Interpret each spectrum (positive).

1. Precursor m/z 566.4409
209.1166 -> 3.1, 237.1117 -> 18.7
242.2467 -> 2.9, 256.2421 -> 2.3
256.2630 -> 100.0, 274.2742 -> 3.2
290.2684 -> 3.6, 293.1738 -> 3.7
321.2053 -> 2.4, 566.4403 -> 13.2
Level 4: C33H60NO6+. Retention time: 9.4 min.
Peak assignments: 237.1117 = C13H17O4+; 256.2630 = C16H34NO+; 566.4403 = C33H60NO6+ (precursor)

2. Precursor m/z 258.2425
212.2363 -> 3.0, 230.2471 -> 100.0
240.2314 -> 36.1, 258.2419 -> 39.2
Likely formula C15H31NO2 ([M+H]+, ion C15H32NO2+). Retention time: 9.6 min.
Peak assignments: 230.2471 = C14H32NO+ loss of CO; 240.2314 = C15H30NO+ loss of H2O; 258.2419 = C15H32NO2+ (precursor)

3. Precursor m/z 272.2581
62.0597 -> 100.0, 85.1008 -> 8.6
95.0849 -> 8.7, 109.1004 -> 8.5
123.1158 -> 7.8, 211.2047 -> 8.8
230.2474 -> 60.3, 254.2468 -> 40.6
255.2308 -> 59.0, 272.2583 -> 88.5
Lipid: NAE 14:0 (C16H33NO2, [M+H]+). Retention time: 9.7 min.
Peak assignments: 62.0597 = C2H8NO+; 85.1008 = C6H13+; 95.0849 = C7H11+; 109.1004 = C8H13+; 123.1158 = C9H15+; 211.2047 = C14H27O+ loss of C2H7NO; 230.2474 = C14H32NO+ loss of C2H2O; 254.2468 = C16H32NO+ loss of H2O; 255.2308 = C16H31O2+ loss of NH3; 272.2583 = C16H34NO2+ (precursor)

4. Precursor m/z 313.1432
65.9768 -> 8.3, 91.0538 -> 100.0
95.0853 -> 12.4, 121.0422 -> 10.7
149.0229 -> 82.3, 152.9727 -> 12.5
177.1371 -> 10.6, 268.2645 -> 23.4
[M+H]+ of C19H20O4: Benzyl butyl phthalate, CCCCOC(=O)c1ccccc1C(=O)OCc1ccccc1, or an isomer much like it. Class: Benzene and substituted derivatives. Retention time: 9.8 min.
Possible structures for C19H20O4 [M+H]+ (probability): Benzyl butyl phthalate, CCCCOC(=O)c1ccccc1C(=O)OCc1ccccc1 0.91; not listed 0.09
Peak assignments: 91.0538 = C7H7+; 95.0853 = C7H11+; 149.0229 = C8H5O3+

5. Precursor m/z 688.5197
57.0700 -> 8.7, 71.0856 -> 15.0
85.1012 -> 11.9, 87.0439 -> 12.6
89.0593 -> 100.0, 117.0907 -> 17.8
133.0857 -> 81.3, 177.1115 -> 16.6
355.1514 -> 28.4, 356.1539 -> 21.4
The ion is C34H74NO12+. Retention time: 10.1 min.
Peak assignments: 57.0700 = C4H9+; 71.0856 = C5H11+; 85.1012 = C6H13+; 87.0439 = C4H7O2+; 89.0593 = C4H9O2+; 117.0907 = C6H13O2+; 133.0857 = C6H13O3+; 177.1115 = C8H17O4+; 356.1539 = C13H26NO10+

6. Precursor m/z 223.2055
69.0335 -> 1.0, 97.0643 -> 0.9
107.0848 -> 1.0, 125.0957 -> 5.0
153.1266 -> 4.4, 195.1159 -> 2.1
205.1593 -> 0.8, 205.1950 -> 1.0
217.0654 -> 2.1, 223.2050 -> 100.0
The ion is C15H27O+. Retention time: 10.2 min.
Possible structures for C15H26O [M+H]+ (probability): Valeranone, CC(C)C1CCC2(C)CCCC(=O)C2(C)C1 0.29; CC(C)C1CCC2(C)C(=O)CCCC2(C)C1 0.10; not listed 0.61
Peak assignments: 69.0335 = C4H5O+; 97.0643 = C6H9O+; 107.0848 = C8H11+; 125.0957 = C8H13O+ loss of C7H14; 153.1266 = C10H17O+ loss of C5H10; 205.1950 = C15H25+ loss of H2O; 223.2050 = C15H27O+ (precursor)

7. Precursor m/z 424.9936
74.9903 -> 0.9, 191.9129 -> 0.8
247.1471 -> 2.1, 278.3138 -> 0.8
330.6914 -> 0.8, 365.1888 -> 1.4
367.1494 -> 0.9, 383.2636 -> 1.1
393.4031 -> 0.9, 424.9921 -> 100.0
Unknown. Retention time: 10.6 min.

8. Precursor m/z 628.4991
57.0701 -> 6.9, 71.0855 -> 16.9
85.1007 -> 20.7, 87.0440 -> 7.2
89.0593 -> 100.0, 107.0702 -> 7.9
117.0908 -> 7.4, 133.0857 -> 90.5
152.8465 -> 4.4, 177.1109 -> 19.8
Likely formula C32H66O10 ([M+NH4]+, ion C32H70NO10+). Retention time: 10.8 min.
Possible structures for C32H66O10 [M+NH4]+ (probability): CCCCCCCCCCCCCCOCCOCCOCCOCCOCCOCCOCCOCCOCCO 0.50; not listed 0.50
Peak assignments: 57.0701 = C4H9+; 71.0855 = C5H11+; 85.1007 = C6H13+; 87.0440 = C4H7O2+; 89.0593 = C4H9O2+; 107.0702 = C4H11O3+; 117.0908 = C6H13O2+; 133.0857 = C6H13O3+; 177.1109 = C8H17O4+

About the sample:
Instrument: Q Exactive
Run type: blank
Study: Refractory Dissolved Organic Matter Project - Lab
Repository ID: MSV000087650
